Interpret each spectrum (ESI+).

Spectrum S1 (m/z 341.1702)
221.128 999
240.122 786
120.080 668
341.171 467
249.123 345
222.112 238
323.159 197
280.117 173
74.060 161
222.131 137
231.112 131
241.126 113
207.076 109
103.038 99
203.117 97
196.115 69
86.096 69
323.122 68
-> C16H25N2O6+; most likely C16H24N2O6 as [M+H]+. No structure assigned. Likely class: Carboxylic acids and derivatives. Confidence 0.99. Retention 144 s.
Peak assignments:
m/z 341.171 precursor
m/z 323.159 C16H23N2O5+ (H2O lost)
m/z 280.117 C14H18NO5+ (C2H7NO lost)
m/z 249.123 C13H17N2O3+ (C3H8O3 lost)
m/z 240.122 C12H18NO4+
m/z 231.112 C13H15N2O2+
m/z 222.112 C12H16NO3+
m/z 221.128 C12H17N2O2+
m/z 207.076 C10H11N2O3+
m/z 203.117 C12H15N2O+
m/z 120.080 C8H10N+
m/z 103.038 C4H7O3+
m/z 86.096 C5H12N+
m/z 74.060 C3H8NO+
Structure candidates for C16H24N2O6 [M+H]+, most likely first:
0.19 CC(O)C(N)C(=O)NC(Cc1ccccc1)C(=O)OCC(O)CO (in silico)
0.81 other

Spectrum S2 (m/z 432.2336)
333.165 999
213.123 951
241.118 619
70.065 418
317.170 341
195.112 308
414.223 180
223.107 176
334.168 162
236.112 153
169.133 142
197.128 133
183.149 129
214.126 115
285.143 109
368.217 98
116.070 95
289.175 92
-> Tentative composition C19H34N3O8+. Confidence 0.65. Retention 147 s.
Peak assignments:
m/z 414.223 C19H32N3O7+ (H2O lost)
m/z 368.217 C18H30N3O5+ (CH2O2 + H2O lost)
m/z 333.165 C14H25N2O7+ (C5H9NO lost)
m/z 317.170 C14H25N2O6+
m/z 289.175 C13H25N2O5+
m/z 285.143 C13H21N2O5+
m/z 241.118 C11H17N2O4+
m/z 236.112 C9H18NO6+
m/z 223.107 C11H15N2O3+
m/z 213.123 C10H17N2O3+
m/z 197.128 C10H17N2O2+
m/z 195.112 C10H15N2O2+
m/z 183.149 C10H19N2O+
m/z 169.133 C9H17N2O+
m/z 116.070 C5H10NO2+
m/z 70.065 C4H8N+

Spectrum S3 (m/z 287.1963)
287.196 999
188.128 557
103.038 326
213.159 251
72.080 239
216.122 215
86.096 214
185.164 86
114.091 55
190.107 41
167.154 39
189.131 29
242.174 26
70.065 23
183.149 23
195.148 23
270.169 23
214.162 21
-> Tentative composition C14H27N2O4+. Likely class: Carboxylic acids and derivatives. Confidence 0.79. Retention 149 s.
Peak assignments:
m/z 287.196 precursor
m/z 270.169 C14H24NO4+ (NH3 lost)
m/z 242.174 C13H24NO3+ (CH3NO lost)
m/z 216.122 C10H18NO4+ (C4H9N lost)
m/z 213.159 C11H21N2O2+ (C3H6O2 lost)
m/z 195.148 C11H19N2O+ (C3H8O3 lost)
m/z 190.107 C8H16NO4+ (C6H11N lost)
m/z 188.128 C9H18NO3+ (C5H9NO lost)
m/z 185.164 C10H21N2O+
m/z 183.149 C10H19N2O+
m/z 167.154 C10H19N2+
m/z 114.091 C6H12NO+
m/z 103.038 C4H7O3+
m/z 86.096 C5H12N+
m/z 72.080 C4H10N+
m/z 70.065 C4H8N+

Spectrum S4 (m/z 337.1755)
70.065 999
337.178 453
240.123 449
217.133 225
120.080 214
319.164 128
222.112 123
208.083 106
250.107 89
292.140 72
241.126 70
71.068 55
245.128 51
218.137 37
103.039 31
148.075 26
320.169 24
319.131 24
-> C17H25N2O5+; most likely C17H24N2O5 as [M+H]+. No structure assigned. Confidence 0.99. Retention 152 s.
Peak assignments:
m/z 337.178 precursor
m/z 319.164 C17H23N2O4+ (H2O lost)
m/z 250.107 C13H16NO4+ (C4H9NO lost)
m/z 245.128 C14H17N2O2+ (C3H8O3 lost)
m/z 240.123 C12H18NO4+ (C5H7NO lost)
m/z 222.112 C12H16NO3+
m/z 217.133 C13H17N2O+
m/z 208.083 C10H12N2O3+•
m/z 120.080 C8H10N+
m/z 70.065 C4H8N+
Structure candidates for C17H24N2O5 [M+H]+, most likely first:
0.20 O=C(NC(Cc1ccccc1)C(=O)OCC(O)CO)C1CCCN1 (in silico)
0.80 other

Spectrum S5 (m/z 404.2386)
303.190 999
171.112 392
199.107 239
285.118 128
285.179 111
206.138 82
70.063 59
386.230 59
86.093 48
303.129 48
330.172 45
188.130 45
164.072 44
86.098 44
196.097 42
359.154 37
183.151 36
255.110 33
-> C18H34N3O7+; most likely C18H33N3O7 as [M+H]+. No structure assigned. Likely class: Polypeptides. Confidence 0.94. Retention 153 s.
Peak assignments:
m/z 303.190 C14H27N2O5+
m/z 285.179 C14H25N2O4+
m/z 206.138 C9H20NO4+
m/z 199.107 C9H15N2O3+
m/z 171.112 C8H15N2O2+

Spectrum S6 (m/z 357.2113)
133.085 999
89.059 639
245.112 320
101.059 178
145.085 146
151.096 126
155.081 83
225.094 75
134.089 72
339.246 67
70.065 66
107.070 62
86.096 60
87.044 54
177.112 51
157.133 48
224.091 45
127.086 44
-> C15H33O9+; most likely C15H32O9 as [M+H]+. No structure assigned. Likely class: Glycerolipids. Confidence 0.96. Retention 165 s.
Peak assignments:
m/z 177.112 C8H17O4+
m/z 151.096 C6H15O4+
m/z 145.085 C7H13O3+
m/z 133.085 C6H13O3+
m/z 107.070 C4H11O3+
m/z 101.059 C5H9O2+
m/z 89.059 C4H9O2+
m/z 87.044 C4H7O2+
Structure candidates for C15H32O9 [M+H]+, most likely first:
0.10 1,3-bis[2-[2-(2-hydroxyethoxy)ethoxy]ethoxy]propan-2-ol, OCCOCCOCCOCC(O)COCCOCCOCCO
0.07 OCCOCCOCCOCCOCC(O)COCCOCCO (in silico)
0.83 other

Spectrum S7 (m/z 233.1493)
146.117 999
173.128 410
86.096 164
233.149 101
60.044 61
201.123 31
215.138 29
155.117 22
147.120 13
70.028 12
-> C10H21N2O4+; most likely C10H20N2O4 as [M+H]+. No structure assigned. Likely class: Carboxylic acids and derivatives. Confidence 0.97. Retention 167 s.
Peak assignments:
m/z 233.149 precursor
m/z 173.128 C8H17N2O2+ (C2H4O2 lost)
m/z 146.117 C7H16NO2+ (C3H5NO2 lost)
m/z 86.096 C5H12N+
m/z 60.044 C2H6NO+
Structure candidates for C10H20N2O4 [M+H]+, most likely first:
0.12 CCC(C)C(NC(=O)C(N)CO)C(=O)OC (in silico)
0.88 other

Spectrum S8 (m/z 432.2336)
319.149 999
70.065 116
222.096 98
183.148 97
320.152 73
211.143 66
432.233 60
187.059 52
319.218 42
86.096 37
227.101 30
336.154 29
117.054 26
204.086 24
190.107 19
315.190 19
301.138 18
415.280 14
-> C19H34N3O8+; most likely C19H33N3O8 as [M+H]+. No structure assigned. Likely class: Carboxylic acids and derivatives. Confidence 0.94. Retention 169 s.
Peak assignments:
m/z 432.233 precursor
m/z 319.149 C13H23N2O7+
m/z 222.096 C8H16NO6+
m/z 211.143 C11H19N2O2+
m/z 187.059 C8H11O5+
m/z 183.148 C10H19N2O+
m/z 70.065 C4H8N+

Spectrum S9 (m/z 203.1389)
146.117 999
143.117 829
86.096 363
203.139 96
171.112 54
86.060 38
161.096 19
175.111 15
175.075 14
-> Composition C9H19N2O3+; not identified further. Likely class: Carboxylic acids and derivatives. Confidence 1.00. Retention 174 s.
Peak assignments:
m/z 203.139 precursor
m/z 171.112 C8H15N2O2+ (CH4O lost)
m/z 146.117 C7H16NO2+ (C2H3NO lost)
m/z 143.117 C7H15N2O+ (C2H4O2 lost)
m/z 86.096 C5H12N+

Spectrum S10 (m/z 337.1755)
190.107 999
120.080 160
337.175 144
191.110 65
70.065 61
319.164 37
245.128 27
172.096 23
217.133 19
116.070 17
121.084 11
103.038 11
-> C17H25N2O5+; most likely C17H24N2O5 as [M+H]+. No structure assigned. Likely class: Carboxylic acids and derivatives. Confidence 0.99. Retention 179 s.
Peak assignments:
m/z 337.175 precursor
m/z 190.107 C8H16NO4+
m/z 120.080 C8H10N+
m/z 70.065 C4H8N+
Structure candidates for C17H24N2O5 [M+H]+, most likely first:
0.23 NC(Cc1ccccc1)C(=O)N1CCCC1C(=O)OCC(O)CO (in silico)
0.77 other

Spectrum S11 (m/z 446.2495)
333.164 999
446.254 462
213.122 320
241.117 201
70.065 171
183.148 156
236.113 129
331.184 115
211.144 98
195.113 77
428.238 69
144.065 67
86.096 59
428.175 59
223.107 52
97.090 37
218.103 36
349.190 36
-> Formula C20H35N3O8 ([M+H]+), rings plus double bonds: 5. No structure assigned. Retention 186 s.
Peak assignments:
m/z 428.238 C20H34N3O7+ (H2O lost)
m/z 333.164 C14H25N2O7+
m/z 331.184 C15H27N2O6+
m/z 241.117 C11H17N2O4+
m/z 223.107 C11H15N2O3+
m/z 213.122 C10H17N2O3+
m/z 211.144 C11H19N2O2+
m/z 195.113 C10H15N2O2+
m/z 183.148 C10H19N2O+
m/z 144.065 C6H10NO3+
m/z 86.096 C5H12N+
m/z 70.065 C4H8N+

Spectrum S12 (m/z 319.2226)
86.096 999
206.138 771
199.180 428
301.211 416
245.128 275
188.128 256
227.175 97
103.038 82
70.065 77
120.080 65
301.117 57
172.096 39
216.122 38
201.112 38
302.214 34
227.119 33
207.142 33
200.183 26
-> C15H31N2O5+; most likely C15H30N2O5 as [M+H]+. No structure assigned. Likely class: Carboxylic acids and derivatives. Confidence 0.99. Retention 187 s.
Peak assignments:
m/z 301.211 C15H29N2O4+ (H2O lost)
m/z 227.175 C12H23N2O2+ (C3H8O3 lost)
m/z 206.138 C9H20NO4+
m/z 199.180 C11H23N2O+
m/z 188.128 C9H18NO3+
m/z 120.080 C8H10N+
m/z 103.038 C4H7O3+
m/z 86.096 C5H12N+
m/z 70.065 C4H8N+

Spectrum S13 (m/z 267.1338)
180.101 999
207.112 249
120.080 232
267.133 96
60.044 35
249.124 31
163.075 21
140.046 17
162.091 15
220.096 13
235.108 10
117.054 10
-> C13H19N2O4+; most likely C13H18N2O4 as [M+H]+. No structure assigned. Likely class: Carboxylic acids and derivatives. Confidence 0.98. Retention 188 s.
Peak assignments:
m/z 267.133 precursor
m/z 207.112 C11H15N2O2+ (C2H4O2 lost)
m/z 180.101 C10H14NO2+ (C3H5NO2 lost)
m/z 120.080 C8H10N+
Structure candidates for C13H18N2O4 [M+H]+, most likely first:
0.19 COC(=O)C(Cc1ccccc1)NC(=O)C(N)CO (in silico)
0.04 COC(=O)C(Cc1ccccc1)NC(=O)C(O)CN
0.77 other

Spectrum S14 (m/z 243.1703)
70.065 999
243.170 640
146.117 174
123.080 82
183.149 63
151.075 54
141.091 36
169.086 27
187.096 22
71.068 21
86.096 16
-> C12H23N2O3+; most likely C12H22N2O3 as [M+H]+. No structure assigned. Likely class: Carboxylic acids and derivatives. Confidence 0.94. Retention 198 s.
Peak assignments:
m/z 243.170 precursor
m/z 183.149 C10H19N2O+ (C2H4O2 lost)
m/z 151.075 C9H11O2+ (C3H12N2O lost)
m/z 146.117 C7H16NO2+ (C5H7NO lost)
m/z 123.080 C8H11O+
m/z 70.065 C4H8N+

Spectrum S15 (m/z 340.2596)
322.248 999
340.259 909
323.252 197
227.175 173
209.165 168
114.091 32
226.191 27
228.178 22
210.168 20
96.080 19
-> Composition C18H34N3O3+; not identified further. Likely class: Lactams. Confidence 1.00. Retention 200 s.
Peak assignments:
m/z 340.259 precursor
m/z 322.248 C18H32N3O2+ (H2O lost)
m/z 227.175 C12H23N2O2+
m/z 209.165 C12H21N2O+

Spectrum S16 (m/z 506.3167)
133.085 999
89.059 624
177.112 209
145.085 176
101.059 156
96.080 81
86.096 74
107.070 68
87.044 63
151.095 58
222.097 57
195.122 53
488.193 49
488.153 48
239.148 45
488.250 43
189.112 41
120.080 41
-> C21H48NO12+; most likely C21H44O12 as [M+NH4]+. No structure assigned. Confidence 0.95. Retention 206 s.
Peak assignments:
m/z 239.148 C10H23O6+
m/z 222.097 C8H16NO6+
m/z 195.122 C8H19O5+
m/z 189.112 C9H17O4+
m/z 177.112 C8H17O4+
m/z 151.095 C6H15O4+
m/z 145.085 C7H13O3+
m/z 133.085 C6H13O3+
m/z 107.070 C4H11O3+
m/z 101.059 C5H9O2+
m/z 89.059 C4H9O2+
m/z 87.044 C4H7O2+
Structure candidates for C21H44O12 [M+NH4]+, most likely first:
0.06 OCCOCCOCCOCCOCCOCC(O)COCCOCCOCCOCCO (in silico)
0.06 OCCOCCOCCOCCOCCOCCOCC(O)COCCOCCOCCO (in silico)
0.88 other

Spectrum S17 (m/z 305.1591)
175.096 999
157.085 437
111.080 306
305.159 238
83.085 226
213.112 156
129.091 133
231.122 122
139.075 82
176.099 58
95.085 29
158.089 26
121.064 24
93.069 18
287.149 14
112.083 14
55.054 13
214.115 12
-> C14H25O7+; most likely C14H24O7 as [M+H]+. No structure assigned. Confidence 0.86. Retention 211 s.
Peak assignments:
m/z 305.159 precursor
m/z 231.122 C11H19O5+ (C3H6O2 lost)
m/z 213.112 C11H17O4+ (C3H8O3 lost)
m/z 175.096 C8H15O4+
m/z 157.085 C8H13O3+
m/z 139.075 C8H11O2+
m/z 129.091 C7H13O2+
m/z 111.080 C7H11O+
m/z 83.085 C6H11+

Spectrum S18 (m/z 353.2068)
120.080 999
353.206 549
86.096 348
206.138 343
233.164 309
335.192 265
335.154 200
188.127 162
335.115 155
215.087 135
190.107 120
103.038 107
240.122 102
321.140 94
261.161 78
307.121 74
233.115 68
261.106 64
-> C18H29N2O5+; most likely C18H28N2O5 as [M+H]+. No structure assigned. Likely class: Carboxylic acids and derivatives. Confidence 0.97. Retention 215 s.
Peak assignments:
m/z 353.206 precursor
m/z 240.122 C12H18NO4+
m/z 233.164 C14H21N2O+
m/z 206.138 C9H20NO4+
m/z 190.107 C8H16NO4+
m/z 188.127 C9H18NO3+
m/z 120.080 C8H10N+
m/z 103.038 C4H7O3+
m/z 86.096 C5H12N+

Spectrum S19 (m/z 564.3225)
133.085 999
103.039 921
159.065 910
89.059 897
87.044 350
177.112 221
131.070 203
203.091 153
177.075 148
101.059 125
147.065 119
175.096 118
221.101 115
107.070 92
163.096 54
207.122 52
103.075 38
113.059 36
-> C23H50NO14+; most likely C23H46O14 as [M+NH4]+. No structure assigned. Likely class: Glycerolipids. Confidence 0.96. Retention 217 s.
Peak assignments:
m/z 221.101 C9H17O6+
m/z 207.122 C9H19O5+
m/z 203.091 C9H15O5+
m/z 177.112 C8H17O4+
m/z 177.075 C7H13O5+
m/z 175.096 C8H15O4+
m/z 163.096 C7H15O4+
m/z 159.065 C7H11O4+
m/z 147.065 C6H11O4+
m/z 133.085 C6H13O3+
m/z 131.070 C6H11O3+
m/z 107.070 C4H11O3+
m/z 103.039 C4H7O3+
m/z 101.059 C5H9O2+
m/z 89.059 C4H9O2+
m/z 87.044 C4H7O2+

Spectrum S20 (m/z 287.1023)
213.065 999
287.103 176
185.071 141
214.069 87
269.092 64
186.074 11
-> Tentative composition C15H15N2O4+. Confidence 0.57. Retention 232 s.
Peak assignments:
m/z 287.103 precursor
m/z 269.092 C15H13N2O3+ (H2O lost)
m/z 213.065 C12H9N2O2+ (C3H6O2 lost)
m/z 185.071 C11H9N2O+

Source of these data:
Source given for the study: environmental samples
Acquired on: LTQ Orbitrap Elite
Sample metadata: method: LC-MS/MS positive mode, LTQ Orbitrap Elite; latitude and longitude as deposited: 32.58 N, 117.13 W; material: seawater or river water; site: Imperial Beach; setting: surf zone; extract: PPL solid-phase extraction
Study: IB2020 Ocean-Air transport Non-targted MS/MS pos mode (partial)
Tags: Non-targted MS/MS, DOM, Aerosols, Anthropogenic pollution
